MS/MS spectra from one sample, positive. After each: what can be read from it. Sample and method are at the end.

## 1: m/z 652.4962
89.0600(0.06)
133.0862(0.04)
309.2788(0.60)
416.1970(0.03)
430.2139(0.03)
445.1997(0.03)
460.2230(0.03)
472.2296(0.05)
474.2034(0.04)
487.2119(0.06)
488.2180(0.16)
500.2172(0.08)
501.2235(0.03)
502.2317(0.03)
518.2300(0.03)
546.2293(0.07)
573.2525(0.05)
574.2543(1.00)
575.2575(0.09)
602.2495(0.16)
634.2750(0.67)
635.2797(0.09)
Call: Unknown. tR 14.5 min.

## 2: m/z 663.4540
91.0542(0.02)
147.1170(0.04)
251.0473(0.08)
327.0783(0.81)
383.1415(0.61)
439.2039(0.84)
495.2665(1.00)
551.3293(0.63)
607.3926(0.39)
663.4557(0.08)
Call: No annotation. tR 14.5 min.

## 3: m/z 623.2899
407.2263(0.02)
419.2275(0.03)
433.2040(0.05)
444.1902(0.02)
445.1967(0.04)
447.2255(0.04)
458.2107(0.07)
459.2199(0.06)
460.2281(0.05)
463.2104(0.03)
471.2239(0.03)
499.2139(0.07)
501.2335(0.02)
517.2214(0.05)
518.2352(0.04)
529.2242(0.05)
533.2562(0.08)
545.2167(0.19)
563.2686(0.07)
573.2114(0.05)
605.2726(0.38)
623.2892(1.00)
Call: No annotation. tR 14.3 min.

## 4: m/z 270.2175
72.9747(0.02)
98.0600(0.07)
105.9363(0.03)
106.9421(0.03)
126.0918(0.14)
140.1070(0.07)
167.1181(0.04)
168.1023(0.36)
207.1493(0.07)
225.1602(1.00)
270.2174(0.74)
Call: Likely formula C14H27N3O2 ([M+H]+, ion C14H28N3O2+). tR 14.7 min.
Peaks:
  270.2174 precursor
  225.1602 C12H21N2O2+ (C2H7N lost)
  207.1493 C12H19N2O+ (C2H9NO lost)
  168.1023 C9H14NO2+ (C5H14N2 lost)
  140.1070 C8H14NO+ (C6H14N2O lost)
  126.0918 C7H12NO+ (C7H16N2O lost)
  98.0600 C5H8NO+ (C9H20N2O lost)

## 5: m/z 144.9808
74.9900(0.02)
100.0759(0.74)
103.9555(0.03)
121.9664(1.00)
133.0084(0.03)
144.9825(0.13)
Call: Not annotated. tR 14.7 min.

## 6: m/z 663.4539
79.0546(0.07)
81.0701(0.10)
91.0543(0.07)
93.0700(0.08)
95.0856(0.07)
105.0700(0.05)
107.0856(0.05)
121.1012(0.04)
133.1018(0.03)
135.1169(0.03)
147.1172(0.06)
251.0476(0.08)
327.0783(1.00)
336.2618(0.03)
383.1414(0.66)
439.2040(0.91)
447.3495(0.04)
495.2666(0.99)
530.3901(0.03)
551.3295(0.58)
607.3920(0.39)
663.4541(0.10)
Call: Not annotated. tR 14.6 min.

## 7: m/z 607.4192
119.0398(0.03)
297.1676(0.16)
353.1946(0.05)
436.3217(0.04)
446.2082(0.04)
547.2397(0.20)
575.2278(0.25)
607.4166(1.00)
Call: No annotation. tR 14.7 min.

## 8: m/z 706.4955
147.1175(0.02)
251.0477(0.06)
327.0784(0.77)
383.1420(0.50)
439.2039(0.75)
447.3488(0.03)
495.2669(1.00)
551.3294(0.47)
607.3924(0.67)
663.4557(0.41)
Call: No confident match or formula. tR 14.5 min.

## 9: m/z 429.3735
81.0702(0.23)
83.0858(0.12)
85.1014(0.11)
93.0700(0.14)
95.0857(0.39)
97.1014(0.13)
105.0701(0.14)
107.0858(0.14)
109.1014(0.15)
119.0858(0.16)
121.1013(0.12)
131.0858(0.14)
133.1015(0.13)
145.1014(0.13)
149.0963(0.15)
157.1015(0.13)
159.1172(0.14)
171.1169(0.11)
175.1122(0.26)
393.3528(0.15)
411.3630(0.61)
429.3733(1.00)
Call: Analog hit: cholestan-6-oxo-3,5-diol (LMST01010126) | CC(C)CCCC(C)C1CCC2C3CC(=O)C4(O)CC(O)CCC4(C)C3CCC12C | [M+H-H2O]+ | delta +28.0313 | +C2H4. (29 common, 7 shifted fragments) Ion formula C29H49O2+. The scaffold is a hypothesis. tR 14.3 min.
Peaks:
  429.3733 precursor
  411.3630 C29H47O+ (H2O lost)
  393.3528 C29H45+ (2 H2O lost)
  175.1122 C12H15O+
  171.1169 C13H15+
  159.1172 C12H15+
  157.1015 C12H13+
  149.0963 C10H13O+
  145.1014 C11H13+
  133.1015 C10H13+
  131.0858 C10H11+
  119.0858 C9H11+
  109.1014 C8H13+
  107.0858 C8H11+
  105.0701 C8H9+
  97.1014 C7H13+
  95.0857 C7H11+
  93.0700 C7H9+
  85.1014 C6H13+
  83.0858 C6H11+
  81.0702 C6H9+

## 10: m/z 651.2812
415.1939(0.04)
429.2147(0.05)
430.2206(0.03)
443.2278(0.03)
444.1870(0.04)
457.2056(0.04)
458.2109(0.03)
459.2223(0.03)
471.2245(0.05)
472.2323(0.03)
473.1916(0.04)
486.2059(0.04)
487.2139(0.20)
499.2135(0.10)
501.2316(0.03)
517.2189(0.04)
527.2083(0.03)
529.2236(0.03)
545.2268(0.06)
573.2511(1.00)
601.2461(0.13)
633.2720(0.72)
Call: Likely formula C37H38N4O7 ([M+H]+, ion C37H39N4O7+). Likely class: Tetrapyrroles and derivatives. tR 14.5 min.
Peaks:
  633.2720 C37H37N4O6+ (H2O lost)
  601.2461 C36H33N4O5+ (CH6O2 lost)
  573.2511 C35H33N4O4+ (C2H6O3 lost)
  545.2268 C31H33N2O7+ (C6H6N2 lost)
  486.2059 C33H28NO3+ (C4H11N3O4 lost)
  471.2245 C24H31N4O6+ (C13H8O lost)
  429.2147 C22H29N4O5+

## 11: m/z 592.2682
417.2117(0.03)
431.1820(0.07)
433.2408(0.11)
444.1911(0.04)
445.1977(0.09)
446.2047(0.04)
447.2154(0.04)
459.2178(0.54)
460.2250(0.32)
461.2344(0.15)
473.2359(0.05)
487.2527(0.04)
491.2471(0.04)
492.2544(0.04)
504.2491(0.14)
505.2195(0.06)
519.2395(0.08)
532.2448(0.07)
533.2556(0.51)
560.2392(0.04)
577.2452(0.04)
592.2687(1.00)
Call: Unknown. tR 14.7 min.

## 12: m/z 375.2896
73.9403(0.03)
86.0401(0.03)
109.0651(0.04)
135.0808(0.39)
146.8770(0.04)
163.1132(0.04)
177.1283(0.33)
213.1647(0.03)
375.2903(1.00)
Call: Ion formula C24H39O3+; adduct and structure open. tR 14.5 min.
Peaks:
  375.2903 precursor
  213.1647 C16H21+ (C8H18O3 lost)
  177.1283 C12H17O+ (C12H22O2 lost)
  135.0808 C9H11O+
  109.0651 C7H9O+
Structure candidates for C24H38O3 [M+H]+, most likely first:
  CCC=CCC=CCC=CCC=CCC=CCCCCOC(CC)C(=O)O, p=0.16
  something else, p=0.84

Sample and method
Organism listed for the study: Solanum lycopersicum
MS platform: Q Exactive
Study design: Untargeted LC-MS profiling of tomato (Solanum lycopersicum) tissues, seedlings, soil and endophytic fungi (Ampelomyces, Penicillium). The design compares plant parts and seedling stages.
Run details: extract: methanol-water (1:1); method: Scherzo column, positive ESI, Q Exactive
Project: Tomato Endophyte Positive Mode
